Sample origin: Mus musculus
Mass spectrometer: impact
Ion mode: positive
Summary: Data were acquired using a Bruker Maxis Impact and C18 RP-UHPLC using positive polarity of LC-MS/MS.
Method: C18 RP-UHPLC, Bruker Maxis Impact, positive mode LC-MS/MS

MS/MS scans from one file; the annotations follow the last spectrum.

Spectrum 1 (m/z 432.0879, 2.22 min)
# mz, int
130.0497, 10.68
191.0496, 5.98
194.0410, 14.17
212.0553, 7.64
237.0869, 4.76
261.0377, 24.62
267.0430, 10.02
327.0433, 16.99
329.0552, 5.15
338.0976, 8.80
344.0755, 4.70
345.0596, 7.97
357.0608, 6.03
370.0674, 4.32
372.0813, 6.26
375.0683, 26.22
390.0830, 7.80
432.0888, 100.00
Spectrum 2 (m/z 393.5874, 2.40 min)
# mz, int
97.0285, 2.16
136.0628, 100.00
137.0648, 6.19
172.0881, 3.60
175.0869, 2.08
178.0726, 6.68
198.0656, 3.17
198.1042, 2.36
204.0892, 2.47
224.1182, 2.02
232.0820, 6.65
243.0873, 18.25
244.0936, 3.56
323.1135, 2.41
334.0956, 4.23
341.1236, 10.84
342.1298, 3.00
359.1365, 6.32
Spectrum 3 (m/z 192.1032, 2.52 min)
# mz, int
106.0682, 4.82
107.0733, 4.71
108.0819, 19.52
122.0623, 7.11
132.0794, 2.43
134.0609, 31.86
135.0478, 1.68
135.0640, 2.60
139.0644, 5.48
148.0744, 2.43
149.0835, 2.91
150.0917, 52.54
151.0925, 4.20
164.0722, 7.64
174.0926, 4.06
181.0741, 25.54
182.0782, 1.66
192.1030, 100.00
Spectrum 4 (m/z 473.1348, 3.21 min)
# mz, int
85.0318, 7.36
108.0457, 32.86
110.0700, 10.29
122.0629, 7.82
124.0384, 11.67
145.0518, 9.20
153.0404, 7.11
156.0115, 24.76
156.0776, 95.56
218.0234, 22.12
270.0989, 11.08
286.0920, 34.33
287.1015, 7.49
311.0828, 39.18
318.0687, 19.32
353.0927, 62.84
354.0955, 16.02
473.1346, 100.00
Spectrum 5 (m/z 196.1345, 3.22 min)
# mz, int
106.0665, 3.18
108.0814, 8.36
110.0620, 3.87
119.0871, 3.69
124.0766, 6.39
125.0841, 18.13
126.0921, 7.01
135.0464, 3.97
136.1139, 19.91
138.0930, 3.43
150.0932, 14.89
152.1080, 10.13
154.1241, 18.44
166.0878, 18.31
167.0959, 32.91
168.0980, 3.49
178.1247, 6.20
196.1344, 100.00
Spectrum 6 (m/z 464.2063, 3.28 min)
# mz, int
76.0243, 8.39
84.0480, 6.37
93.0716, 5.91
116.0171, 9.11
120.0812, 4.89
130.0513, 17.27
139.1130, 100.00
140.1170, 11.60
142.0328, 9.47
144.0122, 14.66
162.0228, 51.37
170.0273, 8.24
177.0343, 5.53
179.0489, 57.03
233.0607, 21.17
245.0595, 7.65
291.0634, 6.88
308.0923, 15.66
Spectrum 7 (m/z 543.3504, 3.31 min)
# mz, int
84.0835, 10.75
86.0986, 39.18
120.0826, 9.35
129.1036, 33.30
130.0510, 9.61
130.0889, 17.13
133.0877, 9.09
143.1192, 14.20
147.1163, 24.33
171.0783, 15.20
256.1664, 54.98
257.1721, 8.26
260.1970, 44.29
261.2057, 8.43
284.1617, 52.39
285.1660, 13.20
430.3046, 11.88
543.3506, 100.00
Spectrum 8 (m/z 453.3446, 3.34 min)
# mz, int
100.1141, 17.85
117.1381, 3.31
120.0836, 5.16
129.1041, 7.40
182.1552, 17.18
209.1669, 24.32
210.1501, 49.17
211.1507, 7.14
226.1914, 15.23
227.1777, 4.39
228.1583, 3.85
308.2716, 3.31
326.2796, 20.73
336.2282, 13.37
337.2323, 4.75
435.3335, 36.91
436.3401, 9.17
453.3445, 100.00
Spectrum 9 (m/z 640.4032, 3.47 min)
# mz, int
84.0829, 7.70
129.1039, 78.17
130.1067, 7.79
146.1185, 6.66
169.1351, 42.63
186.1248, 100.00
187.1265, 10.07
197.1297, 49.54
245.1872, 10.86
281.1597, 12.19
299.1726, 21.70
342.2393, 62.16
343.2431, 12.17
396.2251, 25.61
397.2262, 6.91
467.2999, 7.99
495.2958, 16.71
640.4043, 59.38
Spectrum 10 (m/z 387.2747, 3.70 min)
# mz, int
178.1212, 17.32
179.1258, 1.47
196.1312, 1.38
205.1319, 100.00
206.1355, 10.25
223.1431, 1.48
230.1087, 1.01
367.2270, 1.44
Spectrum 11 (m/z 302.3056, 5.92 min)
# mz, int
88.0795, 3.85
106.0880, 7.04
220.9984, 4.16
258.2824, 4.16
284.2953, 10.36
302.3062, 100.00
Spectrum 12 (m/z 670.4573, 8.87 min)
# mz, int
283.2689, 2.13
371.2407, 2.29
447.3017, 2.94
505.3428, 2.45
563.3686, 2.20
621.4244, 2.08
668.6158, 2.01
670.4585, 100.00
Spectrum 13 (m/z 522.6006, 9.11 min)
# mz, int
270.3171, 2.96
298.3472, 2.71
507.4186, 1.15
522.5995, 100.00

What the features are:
1 (432.0879): C14H23N3NaO7S2+; most likely C14H23N3O7S2 as [M+Na]+. No structure assigned.
Chance of each structure for C14H23N3O7S2 [M+Na]+: 0.20 CCSSCC(NC(=O)CCC(NC(C)=O)C(=O)O)C(=O)NCC(=O)O (in silico); 0.80 something else
Peaks: m/z 130.0497 C5H8NO3+; m/z 267.0430 C9H12N2NaO4S+; m/z 329.0552 C11H16NNaO7S+•; m/z 357.0608 C14H17N2O5S2+ (H6NNaO2 lost); m/z 370.0674 C13H19N2NaO5S2+•; m/z 372.0813 C13H21N2NaO5S2+•; m/z 390.0830 C14H20N3O6S2+ (H3NaO lost); m/z 432.0888 C14H23N3NaO7S2+ (precursor)
2 (393.5874): No annotation.
3 (192.1032): The ion is C11H14NO2+.
Peaks: m/z 108.0819 C7H10N+ (C4H4O2 lost); m/z 134.0609 C8H8NO+ (C3H6O lost); m/z 139.0644 C7H9NO2+•; m/z 150.0917 C9H12NO+ (C2H2O lost); m/z 164.0722 C9H10NO2+ (C2H4 lost); m/z 174.0926 C11H12NO+ (H2O lost); m/z 192.1030 C11H14NO2+ (precursor)
4 (473.1348): C18H25N4O9S+; most likely C18H24N4O9S as [M+H]+. No structure assigned. (p = 0.93).
Chance of each structure for C18H24N4O9S [M+H]+: 0.19 COc1cc(NS(=O)(=O)c2ccc(NC3OC(CO)C(O)C(O)C3O)cc2)nc(OC)n1 (in silico); 0.81 something else
Peaks: m/z 108.0457 C6H6NO+; m/z 145.0518 C7H5N4+; m/z 153.0404 C4H9O6+; m/z 156.0115 C6H6NO2S+; m/z 156.0776 C6H10N3O2+; m/z 270.0989 C12H16NO6+; m/z 287.1015 C10H15N4O6+; m/z 311.0828 C12H15N4O4S+; m/z 318.0687 C15H14N2O4S+•; m/z 473.1346 C18H25N4O9S+ (precursor)
5 (196.1345): The ion is C11H18NO2+. (p = 0.99).
Peaks: m/z 106.0665 C7H8N+ (C4H10O2 lost); m/z 108.0814 C7H10N+ (C4H8O2 lost); m/z 119.0871 C9H11+ (C2H7NO2 lost); m/z 124.0766 C7H10NO+ (C4H8O lost); m/z 126.0921 C7H12NO+ (C4H6O lost); m/z 136.1139 C9H14N+ (C2H4O2 lost); m/z 138.0930 C8H12NO+ (C3H6O lost); m/z 150.0932 C9H12NO+ (C2H6O lost); m/z 152.1080 C9H14NO+ (C2H4O lost); m/z 154.1241 C9H16NO+ (C2H2O lost); m/z 166.0878 C9H12NO2+ (C2H6 lost); m/z 167.0959 C9H13NO2+•; m/z 178.1247 C11H16NO+ (H2O lost); m/z 196.1344 C11H18NO2+ (precursor)
6 (464.2063): Tentative: 4-hydroxynonenal glutathione (C19H33N3O8S, [M+H]+), NC(CCC(=O)NC(CSC(CC=O)C(O)CCCCC)C(=O)NCC(=O)O)C(=O)O, or a close isomer.
Peaks: m/z 116.0171 C4H6NOS+; m/z 130.0513 C5H8NO3+; m/z 139.1130 C9H15O+; m/z 162.0228 C5H8NO3S+; m/z 308.0923 C10H18N3O6S+
7 (543.3504): C25H47N6O7+; most likely C25H46N6O7 as [M+H]+. No structure assigned. Class: Polypeptides.
Peaks: m/z 120.0826 C8H10N+; m/z 129.1036 C6H13N2O+; m/z 130.0510 C5H8NO3+; m/z 143.1192 C7H15N2O+; m/z 171.0783 C7H11N2O3+; m/z 256.1664 C12H22N3O3+; m/z 261.2057 C10H25N6O2+; m/z 284.1617 C13H22N3O4+; m/z 430.3046 C20H40N5O5+; m/z 543.3506 C25H47N6O7+ (precursor)
8 (453.3446): The ion is C24H45N4O4+. Class: Lactams.
Peaks: m/z 129.1041 C6H13N2O+; m/z 182.1552 C11H20NO+; m/z 209.1669 C12H21N2O+; m/z 210.1501 C12H20NO2+; m/z 226.1914 C12H24N3O+; m/z 227.1777 C12H23N2O2+; m/z 308.2716 C18H34N3O+; m/z 336.2282 C18H30N3O3+; m/z 435.3335 C24H43N4O3+ (H2O lost); m/z 453.3445 C24H45N4O4+ (precursor)
9 (640.4032): C30H54N7O8+; most likely C30H53N7O8 as [M+H]+. No structure assigned. (p = 0.91).
Peaks: m/z 129.1039 C6H13N2O+; m/z 146.1185 C7H16NO2+; m/z 169.1351 C9H17N2O+; m/z 186.1248 C8H16N3O2+; m/z 197.1297 C10H17N2O2+; m/z 245.1872 C12H25N2O3+; m/z 640.4043 C30H54N7O8+ (precursor)
10 (387.2747): The ion is C20H36N4NaO2+.
Peaks: m/z 178.1212 C9H17NNaO+; m/z 205.1319 C10H18N2NaO+
11 (302.3056): C18H40NO2+; most likely C18H39NO2 as [M+H]+. No structure assigned.
Chance of each structure for C18H39NO2 [M+H]+: 0.35 2,2'-(Tetradecylimino)diethanol, CCCCCCCCCCCCCCN(CCO)CCO; 0.65 something else
Peaks: m/z 106.0880 C4H12NO2+; m/z 258.2824 C16H36NO+ (C2H4O lost); m/z 284.2953 C18H38NO+ (H2O lost); m/z 302.3062 C18H40NO2+ (precursor)
12 (670.4573): No confident match or formula.
13 (522.6006): The ion is C36H76N+.
Peaks: m/z 270.3171 C18H40N+; m/z 298.3472 C20H44N+; m/z 522.5995 C36H76N+ (precursor)
